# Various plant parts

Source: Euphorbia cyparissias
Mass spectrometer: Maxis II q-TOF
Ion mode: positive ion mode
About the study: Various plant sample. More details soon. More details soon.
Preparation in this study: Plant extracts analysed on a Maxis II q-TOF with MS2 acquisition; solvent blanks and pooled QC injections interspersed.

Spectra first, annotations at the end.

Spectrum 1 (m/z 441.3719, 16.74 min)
strong (>30%): 441.3719 [C30H49O2+ precursor]
medium (5-30%): 205.1942 [C15H25+] 109.1000 [C8H13+] 95.0864 [C7H11+] 191.1774 135.1176 [C10H15+] 203.1808 [C15H23+] 161.1311 137.1300 149.1323 [C11H17+] 177.1633 [C13H21+] 107.0859 [C8H11+] 163.1472 [C12H19+] 123.1163 [C9H15+]
weak (<5%): 121.0994 159.1177 [C12H15+] 249.1811 133.0992 277.2136 413.3335 189.1621 423.3550 147.1218 175.1446 110.1015 119.0847 [C9H11+] 221.1518 [C14H21O2+] 245.2318
Spectrum 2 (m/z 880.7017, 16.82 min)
strong (>30%): 121.1001 [C9H13+] 147.1162 [C11H15+] 161.1322 [C12H17+] 149.1319 [C11H17+] 135.1159 [C10H15+] 109.1001 [C8H13+] 107.0841 119.0843 [C9H11+] 159.1151 93.0696 [C7H9+] 95.0844 [C7H11+] 105.0689 [C8H9+] 173.1304 187.1473 [C14H19+] 201.1624 [C15H21+] 133.1006 [C10H13+] 175.1476 [C13H19+] 145.0997 81.0706 [C6H9+] 203.1767 163.1470 [C12H19+] 229.1938 [C17H25+] 215.1782 [C16H23+] 189.1640 [C14H21+]
medium (5-30%): 199.1470 [C15H19+] 177.1625 [C13H21+] 157.1001 [C12H13+] 123.1164 [C9H15+]
Spectrum 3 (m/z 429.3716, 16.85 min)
strong (>30%): 429.3710 [C29H49O2+ precursor] 165.0902 [C10H13O2+]
medium (5-30%): 163.1101
weak (<5%): 205.1208 [C13H17O2+] 219.1372 [C14H19O2+] 177.0898 [C11H13O2+] 166.0930 411.3592 [C29H47O+] 175.1108 [C12H15O+] 191.1065 [C12H15O2+] 149.0950 [C10H13O+] 233.1507 109.1014 303.2284 85.1012 289.2130 201.1246 393.4084 411.4163 83.0860 215.1412 401.3336 275.2031 410.3820 177.1172 331.2576 151.0780 373.3135
Spectrum 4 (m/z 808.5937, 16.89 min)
strong (>30%): 335.2558 [C21H35O3+] 351.2870 [C22H39O3+] 629.5117 [C40H69O5+]
medium (5-30%): 611.5025 [C40H67O4+] 261.2181 630.5129 336.2618 337.2692 352.2917 349.2727 [C22H37O3+] 275.2365 [C19H31O+] 353.3029 [C22H41O3+] 612.5021 [C39H66NO4+] 277.2533 [C19H33O+] 109.0999 333.2413 [C21H33O3+] 149.1319 [C11H17+]
weak (<5%): 259.2033 81.0689 [C6H9+] 243.2050 135.1167 161.1296 121.0997 241.1919 163.1477 95.0861 173.1322 123.1171
Spectrum 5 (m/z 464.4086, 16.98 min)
strong (>30%): 405.3701 [C27H49O2+] 169.0849 [C9H13O3+]
medium (5-30%): 406.3746 447.3794
weak (<5%): 448.3840 111.1151 429.3689 191.1431 170.0883 125.1325 97.1008
Spectrum 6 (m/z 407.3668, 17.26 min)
strong (>30%): 407.3636 [C30H47+ precursor] 189.1624 [C14H21+] 203.1779 [C15H23+]
medium (5-30%): 177.1621 109.1006 [C8H13+] 137.1310 95.0844 [C7H11+] 257.2235 163.1470 [C12H19+] 217.1921 297.2561 [C22H33+] 215.1775 283.2389 149.1312 [C11H17+] 191.1773 121.1010 [C9H13+] 151.1460 147.1153 175.1468 [C13H19+] 135.1147 161.1303 269.2249 [C20H29+] 133.0997 107.0843 [C8H11+] 123.1155 229.1925 311.2722 [C23H35+] 190.1663
Spectrum 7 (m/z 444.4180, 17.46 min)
strong (>30%): 409.3843 [C30H49+] 191.1806 [C14H23+] 427.3932 [C30H51O+] 163.1489 [C12H19+] 203.1799 [C15H23+]
medium (5-30%): 219.2105 [C16H27+] 149.1328 [C11H17+] 410.3860 205.1944 [C15H25+] 217.1953 [C16H25+] 109.1012 [C8H13+] 428.3940 189.1642 [C14H21+] 95.0857 [C7H11+] 207.1748 [C14H23O+] 121.1021 [C9H13+] 444.4197 [C30H54NO+ precursor] 137.1333 [C10H17+] 123.1191 408.4287 426.4385 426.3848 409.4348 192.1834 177.1627 [C13H21+] 135.1172 [C10H15+] 185.1171 427.4449
Spectrum 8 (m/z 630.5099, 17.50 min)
strong (>30%): 335.2586 [C21H35O3+] 595.4723 [C39H63O4+] 261.2212 [C18H29O+]
medium (5-30%): 613.4828 [C39H65O5+] 596.4749 336.2600 121.1010 [C9H13+] 135.1165 [C10H15+] 259.2051 [C18H27O+] 337.2728 [C21H37O3+] 95.0858 [C7H11+] 333.2415 [C21H33O3+] 109.1007 [C8H13+] 161.1319 [C12H17+] 149.1323 [C11H17+] 81.0704 [C6H9+] 243.2101 [C18H27+] 147.1171 [C11H15+] 133.1008 [C10H13+] 93.0698 [C7H9+] 107.0854 [C8H11+] 159.1170 [C12H15+] 173.1323 [C13H17+] 163.1479 [C12H19+] 317.2479 [C21H33O2+] 119.0852 [C9H11+] 123.1168 [C9H15+]
weak (<5%): 145.1012 [C11H13+]
Spectrum 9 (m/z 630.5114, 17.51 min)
strong (>30%): 335.2593 [C21H35O3+] 595.4750 [C39H63O4+]
medium (5-30%): 261.2213 [C18H29O+] 613.4844 [C39H65O5+] 596.4767 336.2606 337.2744 [C21H37O3+] 259.2054 [C18H27O+] 333.2430 [C21H33O3+] 317.2472 [C21H33O2+] 243.2106 [C18H27+] 614.4882 149.1323 [C11H17+]
weak (<5%): 121.1016 [C9H13+] 135.1163 [C10H15+] 161.1327 [C12H17+] 173.1327 95.0856 147.1160 241.1944 109.1005 133.1009 159.1162 163.1477 262.2238 263.2376 145.1009 81.0708
Spectrum 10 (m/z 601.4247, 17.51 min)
strong (>30%): 165.1273 [C11H17O+]
medium (5-30%): 601.4263 [C40H57O4+ precursor] 420.2997 [C29H40O2+•] 107.0852 [C8H11+] 125.0959 [C8H13O+] 121.1011 [C9H13+] 145.1003 [C11H13+] 157.1006 [C12H13+] 109.1016 [C8H13+] 93.0701 [C7H9+] 181.1212 [C11H17O2+] 171.1160 [C13H15+] 135.1166 [C10H15+] 205.1583 [C14H21O+] 159.1155 147.1169 [C11H15+] 191.1429 [C13H19O+] 95.0855 [C7H11+] 421.3074 [C29H41O2+] 197.1320 [C15H17+] 119.0845 [C9H11+] 185.1323 [C14H17+] 133.1015 [C10H13+] 388.3098 177.1262 [C12H17O+] 95.0485 [C6H7O+] 166.1308
weak (<5%): 584.4171
Spectrum 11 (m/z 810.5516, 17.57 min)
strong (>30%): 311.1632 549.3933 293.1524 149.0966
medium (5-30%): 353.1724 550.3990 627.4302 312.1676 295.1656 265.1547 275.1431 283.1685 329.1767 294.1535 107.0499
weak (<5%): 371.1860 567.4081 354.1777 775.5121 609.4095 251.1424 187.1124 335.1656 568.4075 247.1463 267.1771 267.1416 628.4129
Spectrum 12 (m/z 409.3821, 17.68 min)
strong (>30%): 409.3828 [C30H49+ precursor] 191.1791 [C14H23+] 149.1325 [C11H17+] 163.1481 [C12H19+]
medium (5-30%): 217.1945 [C16H25+] 109.1009 [C8H13+] 205.1951 [C15H25+] 219.2111 [C16H27+] 203.1795 [C15H23+] 189.1624 [C14H21+] 95.0854 [C7H11+] 123.1169 [C9H15+] 135.1168 [C10H15+] 121.1005 [C9H13+] 257.2254 [C19H29+] 161.1322 [C12H17+] 137.1324 [C10H17+] 177.1637 [C13H21+] 147.1184 107.0848 [C8H11+] 81.0732 192.1811 175.1468 [C13H19+]
weak (<5%): 111.1176 [C8H15+] 243.2092 [C18H27+] 231.2117 [C17H27+] 271.2375 327.3000
Spectrum 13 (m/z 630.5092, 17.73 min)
strong (>30%): 335.2585 [C21H35O3+]
medium (5-30%): 261.2210 [C18H29O+] 595.4736 [C39H63O4+] 613.4820 [C39H65O5+] 336.2620 337.2736 [C21H37O3+] 313.2726 [C19H37O3+] 314.2774 338.2753 333.2423 [C21H33O3+] 576.5074 95.0862 [C7H11+]
weak (<5%): 259.2068 [C18H27O+] 121.1012 [C9H13+] 109.1018 [C8H13+] 596.4749 149.1320 135.1178 577.5142 161.1337 243.2124 614.4881 147.1162 159.1171 107.0854 133.1009 123.1162 81.0700
Spectrum 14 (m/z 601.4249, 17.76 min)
strong (>30%): 165.1281 [C11H17O+]
medium (5-30%): 145.1016 [C11H13+] 601.4252 [C40H57O4+ precursor] 191.1429 [C13H19O+] 121.1011 [C9H13+] 95.0494 [C6H7O+] 147.1175 [C11H15+] 177.1635 [C13H21+] 395.2570 [C26H35O3+] 107.0854 [C8H11+] 157.1008 [C12H13+] 105.0700 [C8H9+] 420.3044 205.1585 [C14H21O+] 159.1170 [C12H15+] 133.1015 [C10H13+] 119.0851 [C9H11+] 123.1169 [C9H15+] 187.1492 [C14H19+] 215.1430 [C15H19O+] 181.1216 [C11H17O2+] 109.1012 [C8H13+] 163.1112 [C11H15O+] 109.0647 [C7H9O+] 135.1168 [C10H15+] 135.0812 [C9H11O+] 177.1270 [C12H17O+] 161.0964 [C11H13O+]
Spectrum 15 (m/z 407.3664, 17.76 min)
strong (>30%): 407.3678 [C30H47+ precursor] 189.1646 [C14H21+] 203.1802 [C15H23+] 177.1639 [C13H21+]
medium (5-30%): 137.1334 [C10H17+] 217.1958 [C16H25+] 191.1785 [C14H23+] 109.1006 [C8H13+] 215.1793 [C16H23+] 257.2279 [C19H29+] 95.0862 [C7H11+] 229.1947 [C17H25+] 133.1007 [C10H13+] 205.1956 [C15H25+] 121.1000 [C9H13+] 201.1646 [C15H21+] 149.1330 [C11H17+] 163.1471 [C12H19+] 297.2567 [C22H33+] 231.2106 [C17H27+] 135.1176 [C10H15+] 204.1846 161.1306 147.1164 [C11H15+] 123.1165 [C9H15+] 107.0856 [C8H11+]
weak (<5%): 311.2753 [C23H35+] 81.0697 [C6H9+]
Spectrum 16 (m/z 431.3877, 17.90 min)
strong (>30%): 165.0920 [C10H13O2+] 431.3886 [C29H51O2+ precursor]
medium (5-30%): 166.0945 111.1165 [C8H15+]
weak (<5%): 97.1016 [C7H13+] 83.0862 [C6H11+] 125.1331 [C9H17+]
Spectrum 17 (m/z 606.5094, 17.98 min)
strong (>30%): 571.4752 [C37H63O4+] 311.2594 [C19H35O3+] 335.2596 [C21H35O3+] 261.2218 [C18H29O+]
medium (5-30%): 572.4775 589.4832 [C37H65O5+] 121.1015 [C9H13+] 312.2617 135.1182 149.1326 [C11H17+] 109.1013 [C8H13+] 95.0852 [C7H11+] 237.2217 [C16H29O+] 336.2613 243.2103 [C18H27+] 123.1167 [C9H15+] 313.2741 [C19H37O3+] 81.0698 [C6H9+] 173.1329 [C13H17+] 83.0865 [C6H11+] 333.2406 [C21H33O3+] 163.1468 [C12H19+] 317.2479 [C21H33O2+]
weak (<5%): 107.0854 [C8H11+] 93.0697 [C7H9+] 337.2732 [C21H37O3+] 133.1019 [C10H13+] 309.2468
Spectrum 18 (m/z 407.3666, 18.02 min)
strong (>30%): 407.3680 [C30H47+ precursor] 163.1490 [C12H19+]
medium (5-30%): 177.1647 [C13H21+] 203.1795 [C15H23+] 217.1980 189.1631 [C14H21+] 109.1012 [C8H13+] 231.2138 137.1322 [C10H17+] 269.2244 [C20H29+] 121.1007 [C9H13+] 191.1791 [C14H23+] 229.1968 [C17H25+] 164.1520 135.1190 95.0862 [C7H11+] 149.1311
weak (<5%): 311.2762 201.1647 [C15H21+] 257.2248 [C19H29+] 175.1464 205.1949 [C15H25+] 107.0849 [C8H11+] 123.1170 [C9H15+] 297.2567 [C22H33+] 215.1806 [C16H23+] 133.1003 161.1366
Spectrum 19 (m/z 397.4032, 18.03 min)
strong (>30%): 397.4045 [C26H53O2+ precursor]
medium (5-30%): 379.3921 [C26H51O+] 95.0861 [C7H11+] 85.1019 [C6H13+] 123.1170 [C9H15+] 351.3610 [C24H47O+] 109.1008 [C8H13+] 111.1179 [C8H15+] 137.1325 [C10H17+] 97.1009 [C7H13+] 83.0845 [C6H11+] 81.0708 [C6H9+] 125.1342 71.0863 [C5H11+]
weak (<5%): 333.3517 [C24H45+] 151.1452 165.1650 [C12H21+] 361.3860 249.2568 127.1464 113.1336 [C8H17+] 141.1255 235.2417 99.1186 352.3672 85.0661 380.4023 179.1710
Spectrum 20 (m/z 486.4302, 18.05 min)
strong (>30%): 149.1330 [C11H17+] 137.1324 [C10H17+] 109.1011 [C8H13+] 409.3855 [C30H49+] 135.1170 [C10H15+] 163.1483 [C12H19+] 81.0707 [C6H9+] 95.0859 [C7H11+] 203.1792 [C15H23+] 123.1170 [C9H15+] 177.1638 [C13H21+] 217.1961 [C16H25+] 121.1009 [C9H13+] 259.2434 [C19H31+] 147.1173 [C11H15+] 175.1485 [C13H19+] 486.4299 [C32H56NO2+ precursor] 285.2583 [C21H33+] 107.0851 [C8H11+] 189.1639 [C14H21+] 161.1323 [C12H17+] 257.2268 [C19H29+] 133.1016 [C10H13+] 231.2121 [C17H27+]
medium (5-30%): 191.1798 [C14H23+] 327.3062 [C24H39+] 205.1961 [C15H25+] 229.1947 [C17H25+]
Spectrum 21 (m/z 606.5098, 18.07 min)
strong (>30%): 311.2603 335.2609
medium (5-30%): 571.4756 [C37H63O4+] 261.2222 [C18H29O+] 589.4852 [C37H65O5+] 336.2635 312.2628 572.4775 243.2127
weak (<5%): 237.2220 [C16H29O+] 135.1176 [C10H15+] 121.1009 [C9H13+] 337.2759 95.0856 149.1344 163.1480 81.0707 317.2474 309.2455 109.1023 590.4838
Spectrum 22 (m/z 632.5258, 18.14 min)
strong (>30%): 597.4892 [C39H65O4+] 337.2753 [C21H37O3+] 335.2596 [C21H35O3+] 261.2218 [C18H29O+] 615.4998 [C39H67O5+]
medium (5-30%): 598.4932 95.0862 [C7H11+] 121.1017 [C9H13+] 109.1021 [C8H13+] 135.1169 [C10H15+] 336.2640 263.2384 [C18H31O+] 338.2772 81.0710 [C6H9+] 107.0850 [C8H11+] 147.1187 243.2123 [C18H27+] 93.0707 [C7H9+] 149.1324 [C11H17+] 163.1475 [C12H19+] 123.1175 [C9H15+] 133.1017 [C10H13+] 339.2886 [C21H39O3+] 173.1323 [C13H17+] 259.2076 [C18H27O+] 159.1173 [C12H15+] 119.0854 [C9H11+] 161.1338

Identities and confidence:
1 (441.3719): Composition C30H49O2+; not identified further.
2 (880.7017): Ion formula probably C55H94NO7+.
3 (429.3716): Composition C29H49O2+; not identified further. Likely class: Prenol lipids.
4 (808.5937): Precursor ion composition C46H82NO10+; no structure assigned.
5 (464.4086): Likely formula C29H50O3 ([M+NH4]+, ion C29H54NO3+).
6 (407.3668): Composition C30H47+; not identified further.
Chance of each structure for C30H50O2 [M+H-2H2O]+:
- 13% Betulin, C=C(C)C1CCC2(CO)CCC3(C)C(CCC4C5(C)CCC(O)C(C)(C)C5CCC43C)C12
- 87% something else
7 (444.4180): Composition C30H54NO+; not identified further.
8 (630.5099): diacylglycerol; DG 18:3_18:3; C39H64O5; [M+NH4]+.
9 (630.5114): Head-group and chain ions give diacylglycerol: DG 18:3_18:3, C39H64O5, [M+NH4]+.
10 (601.4247): Composition C40H57O4+; not identified further.
11 (810.5516): No confident match or formula.
12 (409.3821): Composition C30H49+; not identified further.
13 (630.5092): diacylglycerol; DG 18:3_18:3; C39H64O5; [M+NH4]+.
14 (601.4249): Composition C40H57O4+; not identified further. Likely class: Prenol lipids.
15 (407.3664): Composition C30H47+; not identified further.
Chance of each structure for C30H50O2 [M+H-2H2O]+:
- 13% Betulin, C=C(C)C1CCC2(CO)CCC3(C)C(CCC4C5(C)CCC(O)C(C)(C)C5CCC43C)C12
- 87% something else
16 (431.3877): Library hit: alpha-Tocopherol; C29H50O2; [M+H]+; Cc1c(C)c2c(c(C)c1O)CCC(C)(CCCC(C)CCCC(C)CCCC(C)C)O2. Branching and double-bond position are not determined by this spectrum.
17 (606.5094): diacylglycerol; DG 16:1_18:3; C37H64O5; [M+NH4]+.
18 (407.3666): Composition C30H47+; not identified further.
Chance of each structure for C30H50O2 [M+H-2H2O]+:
- 13% Betulin, C=C(C)C1CCC2(CO)CCC3(C)C(CCC4C5(C)CCC(O)C(C)(C)C5CCC43C)C12
- 87% something else
19 (397.4032): Composition C26H53O2+; not identified further.
20 (486.4302): Likely formula C32H52O2 ([M+NH4]+, ion C32H56NO2+). Likely class: Prenol lipids.
21 (606.5098): Composition C37H68NO5+; not identified further. Likely class: Glycerolipids.
22 (632.5258): Fragments are those of a diacylglycerol. Mass fits DG 18:2_18:3, C39H66O5, as [M+NH4]+.
